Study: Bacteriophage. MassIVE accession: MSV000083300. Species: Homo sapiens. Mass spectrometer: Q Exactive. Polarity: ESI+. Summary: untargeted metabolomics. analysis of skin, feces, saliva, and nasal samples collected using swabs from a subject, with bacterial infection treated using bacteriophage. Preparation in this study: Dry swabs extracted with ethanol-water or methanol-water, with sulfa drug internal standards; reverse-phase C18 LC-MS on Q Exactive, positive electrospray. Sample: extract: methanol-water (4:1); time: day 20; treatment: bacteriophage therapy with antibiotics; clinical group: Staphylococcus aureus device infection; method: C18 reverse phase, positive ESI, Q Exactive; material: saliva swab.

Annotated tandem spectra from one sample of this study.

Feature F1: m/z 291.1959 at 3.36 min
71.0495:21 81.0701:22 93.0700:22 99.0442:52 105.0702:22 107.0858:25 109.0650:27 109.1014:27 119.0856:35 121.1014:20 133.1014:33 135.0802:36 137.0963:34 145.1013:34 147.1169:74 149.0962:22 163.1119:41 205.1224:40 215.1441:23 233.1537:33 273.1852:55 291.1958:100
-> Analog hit: Normethandrone | CC1(O)CCC2C3CCC4=CC(=O)CCC4C3CCC21C | [M+H]+ | delta +1.9793 | +O -CH2. So [M+H]+ of C18H26O3. The link is tentative.
Annotated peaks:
- 71.0495 = C4H7O+
- 81.0701 = C6H9+
- 93.0700 = C7H9+
- 105.0702 = C8H9+
- 107.0858 = C8H11+
- 109.0650 = C7H9O+
- 109.1014 = C8H13+
- 119.0856 = C9H11+
- 121.1014 = C9H13+
- 133.1014 = C10H13+
- 135.0802 = C9H11O+
- 137.0963 = C9H13O+
- 145.1013 = C11H13+
- 147.1169 = C11H15+
- 149.0962 = C10H13O+
- 163.1119 = C11H15O+
- 215.1441 = C15H19O+ (loss of C3H8O2)
- 233.1537 = C15H21O2+ (loss of C3H6O)
- 273.1852 = C18H25O2+ (loss of H2O)
- 291.1958 = precursor

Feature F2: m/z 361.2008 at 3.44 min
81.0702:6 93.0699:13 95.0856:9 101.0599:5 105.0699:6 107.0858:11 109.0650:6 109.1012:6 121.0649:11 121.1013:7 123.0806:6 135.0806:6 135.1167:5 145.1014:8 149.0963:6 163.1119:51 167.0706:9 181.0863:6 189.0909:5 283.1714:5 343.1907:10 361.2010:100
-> Composition C21H29O5+; not identified further.
Possible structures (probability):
- Cortisone, CC12CCC(=O)C=C1CCC1C2C(=O)CC2(C)C1CCC2(O)C(=O)CO as [M+H]+: 20%
- CC=CC=CC(=O)OC1OC2OC3(C)CCC4C(C)CCC(C1C)C24OO3 as [M+H-H2O]+: 5%
- none of these: 75%
Annotated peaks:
- 81.0702 = C6H9+
- 93.0699 = C7H9+
- 95.0856 = C7H11+
- 101.0599 = C5H9O2+
- 105.0699 = C8H9+
- 107.0858 = C8H11+
- 109.0650 = C7H9O+
- 109.1012 = C8H13+
- 121.0649 = C8H9O+
- 121.1013 = C9H13+
- 123.0806 = C8H11O+
- 135.0806 = C9H11O+
- 135.1167 = C10H15+
- 145.1014 = C11H13+
- 149.0963 = C10H13O+
- 163.1119 = C11H15O+
- 167.0706 = C9H11O3+
- 181.0863 = C10H13O3+
- 189.0909 = C12H13O2+
- 343.1907 = C21H27O4+ (loss of H2O)
- 361.2010 = precursor

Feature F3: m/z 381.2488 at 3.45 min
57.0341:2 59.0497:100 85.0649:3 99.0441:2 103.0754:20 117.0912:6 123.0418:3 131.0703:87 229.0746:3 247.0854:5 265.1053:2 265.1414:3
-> C18H37O8+; most likely C18H36O8 as [M+H]+. No structure assigned. Class: Organooxygen compounds.
Possible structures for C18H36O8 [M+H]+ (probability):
- CC(O)COC(C)COC(C)COC(C)COC(C)COC(C)C(=O)O (in silico): 18%
- CC(O)COC(C)COC(C)COC(C)C(=O)OC(C)COC(C)CO: 5%
- CC(O)COC(C)COC(C)COC(C)COC(C)COCCC(=O)O: 3%
- none of these: 74%
Annotated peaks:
- 59.0497 = C3H7O+
- 103.0754 = C5H11O2+
- 117.0912 = C6H13O2+
- 131.0703 = C6H11O3+

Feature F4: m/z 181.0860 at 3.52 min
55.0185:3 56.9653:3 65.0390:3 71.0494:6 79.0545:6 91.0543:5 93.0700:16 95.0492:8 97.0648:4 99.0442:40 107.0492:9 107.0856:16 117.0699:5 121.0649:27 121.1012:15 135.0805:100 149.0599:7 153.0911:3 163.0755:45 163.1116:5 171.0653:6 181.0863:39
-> Level 3: related to the [M+H]+ ion of Phloroglucinol, Oc1cc(O)cc(O)c1, with +C4H6 (+54.0470 Da). So [M+H]+ of C10H12O3. The scaffold is a hypothesis.
Annotated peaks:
- 71.0494 = C4H7O+
- 99.0442 = C5H7O2+ (loss of C5H6O)
- 107.0856 = C8H11+ (loss of C2H2O3)
- 121.0649 = C8H9O+ (loss of C2H4O2)
- 135.0805 = C9H11O+ (loss of CH2O2)
- 153.0911 = C9H13O2+ (loss of CO)
- 163.0755 = C10H11O2+ (loss of H2O)
- 181.0863 = precursor

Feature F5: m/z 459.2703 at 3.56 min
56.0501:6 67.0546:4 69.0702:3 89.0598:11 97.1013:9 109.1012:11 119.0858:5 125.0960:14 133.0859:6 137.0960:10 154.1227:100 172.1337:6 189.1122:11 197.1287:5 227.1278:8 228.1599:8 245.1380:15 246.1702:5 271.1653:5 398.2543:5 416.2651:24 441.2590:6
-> C22H39N2O8+; most likely C22H38N2O8 as [M+H]+. No structure assigned.
Annotated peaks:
- 56.0501 = C3H6N+
- 67.0546 = C5H7+
- 89.0598 = C4H9O2+
- 97.1013 = C7H13+
- 109.1012 = C8H13+
- 119.0858 = C9H11+
- 125.0960 = C8H13O+
- 133.0859 = C6H13O3+
- 137.0960 = C9H13O+
- 154.1227 = C9H16NO+
- 172.1337 = C9H18NO2+
- 189.1122 = C9H17O4+
- 197.1287 = C10H17N2O2+
- 227.1278 = C12H19O4+
- 228.1599 = C12H22NO3+
- 245.1380 = C12H21O5+
- 246.1702 = C12H24NO4+
- 271.1653 = C13H23N2O4+
- 398.2543 = C21H36NO6+ (loss of CH3NO2)
- 416.2651 = C21H38NO7+ (loss of HNCO)
- 441.2590 = C22H37N2O7+ (loss of H2O)
